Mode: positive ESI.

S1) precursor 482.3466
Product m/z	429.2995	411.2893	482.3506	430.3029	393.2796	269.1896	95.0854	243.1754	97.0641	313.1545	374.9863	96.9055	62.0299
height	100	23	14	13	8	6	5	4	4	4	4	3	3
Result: C27H48NO6+; most likely C27H44O6 as [M+NH4]+. No structure assigned. Likely class: Steroids and steroid derivatives. Confidence 0.96. Eluted at 4.3 min.
Peak formulas, by exact mass: 95.0854 C7H11+; 393.2796 C27H37O2+ (H11NO4 lost); 411.2893 C27H39O3+ (H9NO3 lost); 429.2995 C27H41O4+ (2 H2O + NH3 lost); 482.3506 precursor
Ranked candidates for C27H44O6 [M+NH4]+: 13% Ecdysone, CC(C(O)CCC(C)(C)O)C1CCC2(O)C3=CC(=O)C4CC(O)C(O)CC4(C)C3CCC12C; 4% CC(=CCCC(C)C1CCC2C3C(O)C(O)C4CC(O)CCC4(C)C3CC(O)C12C)C(=O)O; 3% CC(CCCC(C)C1CCC2C3C(CCC12C)C1(C)CCC(O)(O)CC1=CC3(O)O)C(=O)O; 80% something else

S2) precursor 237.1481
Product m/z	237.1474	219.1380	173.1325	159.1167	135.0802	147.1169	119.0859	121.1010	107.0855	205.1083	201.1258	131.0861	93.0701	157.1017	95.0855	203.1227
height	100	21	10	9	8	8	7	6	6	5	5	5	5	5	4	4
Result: C14H21O3+; most likely C14H20O3 as [M+H]+. No structure assigned. Confidence 0.78. Eluted at 4.5 min.
Peak formulas, by exact mass: 93.0701 C7H9+; 95.0855 C7H11+; 107.0855 C8H11+; 119.0859 C9H11+; 121.1010 C9H13+; 131.0861 C10H11+; 135.0802 C9H11O+; 147.1169 C11H15+ (C3H6O3 lost); 157.1017 C12H13+ (C2H8O3 lost); 159.1167 C12H15+ (C2H6O3 lost); 173.1325 C13H17+ (CH2O2 + H2O lost); 219.1380 C14H19O2+ (H2O lost); 237.1474 precursor

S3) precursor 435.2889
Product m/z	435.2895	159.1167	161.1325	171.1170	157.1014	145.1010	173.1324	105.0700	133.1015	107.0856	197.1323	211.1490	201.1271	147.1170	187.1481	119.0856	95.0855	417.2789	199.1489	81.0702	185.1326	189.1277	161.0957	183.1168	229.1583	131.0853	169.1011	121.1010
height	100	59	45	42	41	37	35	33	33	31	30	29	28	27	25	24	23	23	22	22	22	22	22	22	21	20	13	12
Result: Ion formula C29H39O3+; adduct and structure open. Confidence 0.99. Eluted at 4.2 min.
Peak formulas, by exact mass: 81.0702 C6H9+; 95.0855 C7H11+; 105.0700 C8H9+; 107.0856 C8H11+; 119.0856 C9H11+; 121.1010 C9H13+; 131.0853 C10H11+; 133.1015 C10H13+; 145.1010 C11H13+; 147.1170 C11H15+; 157.1014 C12H13+; 159.1167 C12H15+; 161.0957 C11H13O+; 161.1325 C12H17+; 169.1011 C13H13+; 171.1170 C13H15+; 173.1324 C13H17+; 183.1168 C14H15+; 185.1326 C14H17+; 187.1481 C14H19+; 189.1277 C13H17O+; 197.1323 C15H17+; 199.1489 C15H19+; 201.1271 C14H17O+; 211.1490 C16H19+; 229.1583 C16H21O+; 417.2789 C29H37O2+ (H2O lost); 435.2895 precursor

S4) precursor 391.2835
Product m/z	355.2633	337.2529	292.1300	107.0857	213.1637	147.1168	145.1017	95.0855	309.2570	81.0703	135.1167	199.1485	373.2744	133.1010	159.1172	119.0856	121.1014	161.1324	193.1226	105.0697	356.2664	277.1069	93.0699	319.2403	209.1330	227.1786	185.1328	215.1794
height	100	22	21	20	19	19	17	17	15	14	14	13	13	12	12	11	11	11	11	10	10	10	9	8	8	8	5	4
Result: Ion formula C24H39O4+; adduct and structure open. Likely class: Steroids and steroid derivatives. Confidence 1.00. Eluted at 4.2 min.
Peak formulas, by exact mass: 81.0703 C6H9+; 93.0699 C7H9+; 95.0855 C7H11+; 105.0697 C8H9+; 107.0857 C8H11+; 119.0856 C9H11+; 121.1014 C9H13+; 133.1010 C10H13+; 135.1167 C10H15+; 145.1017 C11H13+; 147.1168 C11H15+; 159.1172 C12H15+; 161.1324 C12H17+; 185.1328 C14H17+; 193.1226 C12H17O2+; 199.1485 C15H19+; 209.1330 C16H17+; 213.1637 C16H21+; 215.1794 C16H23+; 227.1786 C17H23+; 309.2570 C23H33+ (CH6O4 lost); 337.2529 C24H33O+ (3 H2O lost); 355.2633 C24H35O2+ (2 H2O lost); 373.2744 C24H37O3+ (H2O lost)

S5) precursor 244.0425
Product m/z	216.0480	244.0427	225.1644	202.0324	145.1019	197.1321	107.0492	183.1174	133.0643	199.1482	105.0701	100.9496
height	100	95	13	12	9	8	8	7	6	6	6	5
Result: Ion formula C13H10NO2S+; adduct and structure open. Confidence 0.97. Eluted at 4.2 min.
Peak formulas, by exact mass: 107.0492 C7H7O+; 202.0324 C11H8NOS+ (C2H2O lost); 216.0480 C12H10NOS+ (CO lost); 244.0427 precursor

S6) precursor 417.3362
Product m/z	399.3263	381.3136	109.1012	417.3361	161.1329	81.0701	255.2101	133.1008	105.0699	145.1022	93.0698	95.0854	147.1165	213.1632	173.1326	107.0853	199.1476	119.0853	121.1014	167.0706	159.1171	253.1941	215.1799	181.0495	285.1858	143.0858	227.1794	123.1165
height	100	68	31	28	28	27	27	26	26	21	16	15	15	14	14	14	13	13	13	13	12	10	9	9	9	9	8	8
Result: Ion formula C27H45O3+; adduct and structure open. Likely class: Steroids and steroid derivatives. Confidence 1.00. Eluted at 4.4 min.
Peak formulas, by exact mass: 81.0701 C6H9+; 93.0698 C7H9+; 95.0854 C7H11+; 105.0699 C8H9+; 107.0853 C8H11+; 109.1012 C8H13+; 119.0853 C9H11+; 121.1014 C9H13+; 123.1165 C9H15+; 133.1008 C10H13+; 143.0858 C11H11+; 145.1022 C11H13+; 147.1165 C11H15+; 159.1171 C12H15+; 161.1329 C12H17+; 167.0706 C9H11O3+; 173.1326 C13H17+; 199.1476 C15H19+; 213.1632 C16H21+; 215.1799 C16H23+; 227.1794 C17H23+; 255.2101 C19H27+; 399.3263 C27H43O2+ (H2O lost); 417.3361 precursor
Ranked candidates: 6% 3alpha,7alpha,12alpha-trihydroxy-5beta-cholestan-26-al, CC(C=O)CCCC(C)C1CCC2C3C(O)CC4CC(O)CCC4(C)C3CC(O)C12C as [M+H-H2O]+; 5% Secalciferol, C=C1CCC(O)CC1=CC=C1CCCC2(C)C1CCC2C(C)CCC(O)C(C)(C)O as [M+H]+; 4% epoxy-7alpha-hydroxycholesterol, CC(CCC1OC1(C)C)C1CCC2C3C(O)C=C4CC(O)CCC4(C)C3CCC12C as [M+H]+; 3% Calcitriol, C=C1C(=CC=C2CCCC3(C)C2CCC3C(C)CCCC(C)(C)O)CC(O)CC1O as [M+H]+; 82% something else

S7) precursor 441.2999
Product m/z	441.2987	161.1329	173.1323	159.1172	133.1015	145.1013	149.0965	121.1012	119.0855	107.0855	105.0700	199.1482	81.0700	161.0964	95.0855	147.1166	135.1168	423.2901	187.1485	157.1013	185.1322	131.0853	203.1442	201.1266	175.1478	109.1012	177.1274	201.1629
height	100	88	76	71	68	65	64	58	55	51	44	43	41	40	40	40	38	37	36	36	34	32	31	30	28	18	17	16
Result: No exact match. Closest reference: Asiatic Acid, CC1CCC2(C(=O)O)CCC3(C)C(=CCC4C5(C)CC(O)C(O)C(C)(CO)C5CCC43C)C2C1C ([M+H-H2O]+ 471.3469), shifted by -30.0470 (-C2H6). Ion formula C28H41O4+. The formula is firmer than the structure. Eluted at 4.5 min.
Peak formulas, by exact mass: 81.0700 C6H9+; 95.0855 C7H11+; 105.0700 C8H9+; 107.0855 C8H11+; 109.1012 C8H13+; 119.0855 C9H11+; 121.1012 C9H13+; 131.0853 C10H11+; 133.1015 C10H13+; 135.1168 C10H15+; 145.1013 C11H13+; 147.1166 C11H15+; 157.1013 C12H13+; 159.1172 C12H15+; 161.0964 C11H13O+; 161.1329 C12H17+; 173.1323 C13H17+; 175.1478 C13H19+; 185.1322 C14H17+; 187.1485 C14H19+; 199.1482 C15H19+; 201.1629 C15H21+; 423.2901 C28H39O3+ (H2O lost); 441.2987 precursor

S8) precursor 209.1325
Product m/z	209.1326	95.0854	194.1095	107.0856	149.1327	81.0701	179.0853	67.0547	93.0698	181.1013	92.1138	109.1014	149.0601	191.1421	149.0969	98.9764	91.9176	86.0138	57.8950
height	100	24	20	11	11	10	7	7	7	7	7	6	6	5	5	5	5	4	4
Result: Best ion formula, uncertain: C16H17+. Confidence 0.85. Eluted at 4.3 min.
Peak formulas, by exact mass: 67.0547 C5H7+; 81.0701 C6H9+; 93.0698 C7H9+; 95.0854 C7H11+; 107.0856 C8H11+; 109.1014 C8H13+; 179.0853 C14H11+ (C2H6 lost); 181.1013 C14H13+ (C2H4 lost); 194.1095 C15H14+•; 209.1326 precursor

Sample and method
Organism: Mus musculus
Mass spectrometer: Q Exactive
Run details: latitude and longitude as deposited: 40.10 N, 107.25 W; treatment: vehicle (borate-buffered saline); time: day -1; setting: chronic disruption of rhythms; strain: C57BL/6N; material: feces; social defeat: SHC; method: C18 reverse phase, positive mode, Q Exactive
Data set: ONR Primary - Stool
